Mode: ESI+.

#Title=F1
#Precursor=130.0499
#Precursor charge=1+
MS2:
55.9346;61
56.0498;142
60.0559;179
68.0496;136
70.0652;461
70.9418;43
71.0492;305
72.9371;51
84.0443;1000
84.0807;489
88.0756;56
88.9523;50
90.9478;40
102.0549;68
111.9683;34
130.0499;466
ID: Composition C5H8NO3+; not identified further. (p = 1.00). Observed at 146 s.
Possible structures (probability): Pyroglutamic acid, O=C1CCC(C(=O)O)N1 as [M+H]+ 0.40; glutamic acid, NC(CCC(=O)O)C(=O)O as [M+H-H2O]+ 0.13; 4-Oxoproline, O=C1CNC(C(=O)O)C1 as [M+H]+ 0.05; none of these 0.42

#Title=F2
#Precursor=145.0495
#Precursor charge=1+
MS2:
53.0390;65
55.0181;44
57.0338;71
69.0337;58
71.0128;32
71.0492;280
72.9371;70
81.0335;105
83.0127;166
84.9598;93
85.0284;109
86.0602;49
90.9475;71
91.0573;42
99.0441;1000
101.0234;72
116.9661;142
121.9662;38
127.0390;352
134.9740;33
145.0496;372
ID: Composition C6H9O4+; not identified further. (p = 0.99). Observed at 142 s.

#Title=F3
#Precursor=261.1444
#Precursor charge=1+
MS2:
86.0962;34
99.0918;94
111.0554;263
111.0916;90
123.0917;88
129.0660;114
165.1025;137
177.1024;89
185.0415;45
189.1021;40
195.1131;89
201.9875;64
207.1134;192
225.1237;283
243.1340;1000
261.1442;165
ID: Ion C11H21N2O5+, likely [M+H]+ of C11H20N2O5; structure open. (p = 0.84). Observed at 139 s.
Possible structures for C11H20N2O5 [M+H]+ (probability): OCC1OC(O)C(NC2=NCCCC2)C(O)C1O (in silico) 0.11; CCCCNC1=NC2C(O1)C(O)C(O)C2(O)CO 0.04; none of these 0.85

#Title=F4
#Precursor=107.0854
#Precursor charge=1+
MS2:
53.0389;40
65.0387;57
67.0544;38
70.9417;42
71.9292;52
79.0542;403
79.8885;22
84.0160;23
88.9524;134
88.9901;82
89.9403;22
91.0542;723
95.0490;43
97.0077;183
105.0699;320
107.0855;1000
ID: Composition C8H11+; not identified further. (p = 1.00). Observed at 146 s.
Possible structures for C8H12O [M+H-H2O]+ (probability): 2,5-dimethylcyclohexa-2,4-dien-1-ol, CC1=CC=C(C)C(O)C1 0.07; 1,5-dimethylcyclohexa-2,4-dien-1-ol, CC1=CC=CC(C)(O)C1 0.06; 1,4-dimethylcyclohexa-2,4-dien-1-ol, CC1=CCC(C)(O)C=C1 0.05; none of these 0.82

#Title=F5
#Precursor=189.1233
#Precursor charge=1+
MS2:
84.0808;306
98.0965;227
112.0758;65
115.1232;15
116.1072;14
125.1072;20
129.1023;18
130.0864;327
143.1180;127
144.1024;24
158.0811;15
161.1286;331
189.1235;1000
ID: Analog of N2-Formyl Lysine (NCCCCC(N=CO)C(=O)O); mass difference +14.0157, +CH2. Ion C8H17N2O3+, neutral C8H16N2O3. Reads as one more CH2 (methylated form or homolog). Treat the relationship as a lead only. Observed at 139 s.

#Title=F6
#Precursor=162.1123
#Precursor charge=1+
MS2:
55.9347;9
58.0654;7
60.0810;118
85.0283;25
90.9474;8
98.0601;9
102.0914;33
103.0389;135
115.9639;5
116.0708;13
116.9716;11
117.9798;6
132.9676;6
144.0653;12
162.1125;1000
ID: Composition C7H16NO3+; not identified further. (p = 1.00). Observed at 122 s.

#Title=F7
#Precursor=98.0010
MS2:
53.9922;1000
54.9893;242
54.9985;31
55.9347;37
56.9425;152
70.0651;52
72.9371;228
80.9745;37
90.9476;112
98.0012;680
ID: No annotation. Observed at 134 s.

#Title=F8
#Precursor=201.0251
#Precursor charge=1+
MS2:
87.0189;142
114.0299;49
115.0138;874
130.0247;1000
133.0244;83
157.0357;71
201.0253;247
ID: Ion C5H5N4O5+, likely [M+H]+ of C5H4N4O5; structure open. (p = 0.87). Observed at 121 s.

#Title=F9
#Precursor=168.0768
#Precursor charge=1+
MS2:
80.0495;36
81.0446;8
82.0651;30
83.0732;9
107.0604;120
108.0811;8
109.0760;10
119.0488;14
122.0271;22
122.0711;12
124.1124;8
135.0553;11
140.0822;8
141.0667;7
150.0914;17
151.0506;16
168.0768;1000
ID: Ion C7H10N3O2+, likely [M+H]+ of C7H9N3O2; structure open. (p = 0.75). Observed at 141 s.

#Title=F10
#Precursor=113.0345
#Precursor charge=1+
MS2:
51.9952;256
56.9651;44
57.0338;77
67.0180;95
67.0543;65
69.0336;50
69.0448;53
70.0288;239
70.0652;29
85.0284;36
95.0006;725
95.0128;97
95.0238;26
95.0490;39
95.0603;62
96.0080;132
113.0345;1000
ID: Ion C4H5N2O2+, likely [M+H]+ of C4H4N2O2; structure open. (p = 0.99). Observed at 132 s.
Possible structures for C4H4N2O2 [M+H]+ (probability): Uracil, O=c1cc[nH]c(=O)[nH]1 0.33; none of these 0.67

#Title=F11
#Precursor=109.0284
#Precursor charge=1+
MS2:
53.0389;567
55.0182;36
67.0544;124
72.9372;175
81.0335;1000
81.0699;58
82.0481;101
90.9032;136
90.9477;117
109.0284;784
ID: Composition C6H5O2+; not identified further. (p = 1.00). Observed at 141 s.
Possible structures (probability): 5-Hydroxymethyl-2-furancarboxaldehyde, O=Cc1ccc(CO)o1 as [M+H-H2O]+ 0.09; pyrylium-3-carbaldehyde, O=Cc1ccc[o+]c1 as [M]+ 0.04; 1,4-benzoquinone, O=C1C=CC(=O)C=C1 as [M+H]+ 0.04; 4-oxohexa-2,5-dienoic acid, C=CC(=O)C=CC(=O)O as [M+H-H2O]+ 0.04; none of these 0.79

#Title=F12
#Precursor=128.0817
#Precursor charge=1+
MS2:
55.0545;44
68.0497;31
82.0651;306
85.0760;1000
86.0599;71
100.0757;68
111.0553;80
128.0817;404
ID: Composition C5H10N3O+; not identified further. (p = 0.99). Observed at 136 s.

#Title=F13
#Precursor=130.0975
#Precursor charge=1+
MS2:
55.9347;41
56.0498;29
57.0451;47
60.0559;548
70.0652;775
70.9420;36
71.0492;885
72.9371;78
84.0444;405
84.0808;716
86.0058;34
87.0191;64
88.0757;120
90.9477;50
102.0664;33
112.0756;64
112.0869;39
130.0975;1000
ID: Composition C5H12N3O+; not identified further. (p = 0.98). Observed at 130 s.
Possible structures for C5H11N3O [M+H]+ (probability): 4-guanidinobutanal, N=C(N)NCCCC=O 0.24; 2-hydroxypyrrolidine-1-carboximidamide, N=C(N)N1CCCC1O 0.04; none of these 0.72

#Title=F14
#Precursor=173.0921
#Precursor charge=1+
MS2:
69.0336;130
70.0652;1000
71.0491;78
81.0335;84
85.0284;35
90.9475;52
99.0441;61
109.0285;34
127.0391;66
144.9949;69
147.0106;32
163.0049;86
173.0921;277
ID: Ion C7H13N2O3+, likely [M+H]+ of C7H12N2O3; structure open. Likely class: Carboxylic acids and derivatives. (p = 0.98). Observed at 142 s.

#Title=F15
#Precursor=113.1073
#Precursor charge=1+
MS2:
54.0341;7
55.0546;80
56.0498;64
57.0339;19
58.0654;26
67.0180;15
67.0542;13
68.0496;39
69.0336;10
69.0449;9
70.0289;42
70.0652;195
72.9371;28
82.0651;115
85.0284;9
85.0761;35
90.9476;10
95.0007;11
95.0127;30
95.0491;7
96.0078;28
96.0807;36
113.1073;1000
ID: Ion C6H13N2+, likely [M+H]+ of C6H12N2; structure open. (p = 0.97). Observed at 144 s.

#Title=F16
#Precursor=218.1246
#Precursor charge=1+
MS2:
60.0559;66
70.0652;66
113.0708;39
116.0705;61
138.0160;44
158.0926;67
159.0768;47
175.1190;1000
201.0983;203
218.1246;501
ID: Ion C7H16N5O3+, likely [M+H]+ of C7H15N5O3; structure open. (p = 0.98). Observed at 131 s.
Possible structures for C7H15N5O3 [M+H]+ (probability): NC(=O)NC(CCCN=C(N)N)C(=O)O 0.49; none of these 0.51

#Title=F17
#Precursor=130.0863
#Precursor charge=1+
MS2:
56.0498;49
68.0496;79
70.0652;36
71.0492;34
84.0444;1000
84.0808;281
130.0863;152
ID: Composition C6H12NO2+; not identified further. Likely class: Carboxylic acids and derivatives. May be an in-source fragment. (p = 1.00). Observed at 141 s.

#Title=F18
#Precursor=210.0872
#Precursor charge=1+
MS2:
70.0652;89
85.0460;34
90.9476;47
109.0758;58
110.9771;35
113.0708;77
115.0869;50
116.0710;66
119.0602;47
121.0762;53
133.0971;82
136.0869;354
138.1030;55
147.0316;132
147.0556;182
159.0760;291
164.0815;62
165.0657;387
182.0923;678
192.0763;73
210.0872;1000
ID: Composition C9H12N3O3+; not identified further. (p = 0.99). Observed at 146 s.

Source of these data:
Source: Homo sapiens
Method: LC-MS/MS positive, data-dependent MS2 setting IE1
Material: serum (reference material SRM 909c)
Project: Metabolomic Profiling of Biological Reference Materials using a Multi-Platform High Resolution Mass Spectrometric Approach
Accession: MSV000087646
